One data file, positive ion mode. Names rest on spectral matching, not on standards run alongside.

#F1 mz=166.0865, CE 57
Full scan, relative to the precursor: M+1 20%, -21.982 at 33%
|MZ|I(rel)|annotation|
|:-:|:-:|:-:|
|120.081|100|C8H10N+ loss of CH2O2|
|103.054|27|C8H7+ loss of CH5NO2|
|124.087|10||
|166.084|6||
|79.054|4|C6H7+ loss of C3H5NO2|
|91.054|4|C7H7+ loss of C2H5NO2|
[M+H]+, C9H11NO2, NC(Cc1ccccc1)C(=O)O, Phenylalanine [level 2] A positional isomer or stereoisomer could give the same spectrum. tR 1.1 min.

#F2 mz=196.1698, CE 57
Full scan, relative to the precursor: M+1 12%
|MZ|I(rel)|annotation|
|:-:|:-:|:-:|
|196.170|100|C12H22NO+ precursor|
|55.055|6|C4H7+|
|67.054|6|C5H7+|
|81.070|6|C6H9+|
|84.044|5|C4H6NO+|
|95.086|5|C7H11+|
|79.054|3|C6H7+|
|69.070|2|C5H9+|
|83.085|1|C6H11+|
|55.018|1|C3H3O+|
|84.081|1|C5H10N+|
|56.050|1|C3H6N+|
|70.065|1|C4H8N+|
|93.070|1|C7H9+|
|91.054|1|C7H7+|
|149.133|1|C11H17+ loss of CH5NO|
|105.070|1|C8H9+ loss of C4H13NO|
|178.159|1|C12H20N+ loss of H2O|
Ion C12H22NO+, likely [M+H]+ of C12H21NO; structure open. (p = 0.74). tR 1.1 min.
Ranked candidates for C12H21NO [M+H]+: 5-[(E)-oct-1-enyl]pyrrolidin-2-one, CCCCCCC=CC1CCC(=O)N1: 0.16; none of these: 0.84

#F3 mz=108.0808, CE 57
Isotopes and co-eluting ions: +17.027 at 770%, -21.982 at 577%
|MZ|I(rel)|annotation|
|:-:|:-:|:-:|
|108.081|100|C7H10N+ precursor|
|80.049|71|C5H6N+ loss of C2H4|
|67.935|41||
The ion is C7H10N+. (p = 1.00). tR 1.0 min.

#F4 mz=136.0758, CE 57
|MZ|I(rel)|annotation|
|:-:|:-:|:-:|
|136.076|100|C8H10NO+ precursor|
|91.054|94|C7H7+ loss of CH3NO|
|121.089|47||
|119.035|42||
|109.011|37||
|94.065|35|C6H8N+ loss of C2H2O|
|120.080|30||
|65.039|30|C5H5+ loss of C3H5NO|
|108.080|23|C7H10N+ loss of CO|
|108.045|20|C6H6NO+ loss of C2H4|
|106.065|16|C7H8N+ loss of CH2O|
|93.057|16||
|107.073|15|C7H9N+•|
|92.024|15||
The ion is C8H10NO+. (p = 0.91). tR 1.1 min.

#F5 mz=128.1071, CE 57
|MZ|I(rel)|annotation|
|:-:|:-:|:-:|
|82.065|100|C5H8N+ loss of C2H6O|
|128.107|63|C7H14NO+ precursor|
|55.055|46|C4H7+ loss of C3H7NO|
|70.065|27|C4H8N+ loss of C3H6O|
|100.076|22|C5H10NO+ loss of C2H4|
|86.060|18|C4H8NO+ loss of C3H6|
|104.952|18||
|55.935|15||
|59.930|13||
|83.086|11|C6H11+ loss of CH3NO|
|85.076|11||
|69.070|8|C5H9+ loss of C2H5NO|
The ion is C7H14NO+. (p = 1.00). tR 1.1 min.

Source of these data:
Source given for the study: Eggerthella lenta
Mass spectrometer: Thermo Q Exactive HF hybrid Orbitrap
Run details: material: Bacterial culture supernatant; arg group: R; sample: R_2243_TP4i_3
Project: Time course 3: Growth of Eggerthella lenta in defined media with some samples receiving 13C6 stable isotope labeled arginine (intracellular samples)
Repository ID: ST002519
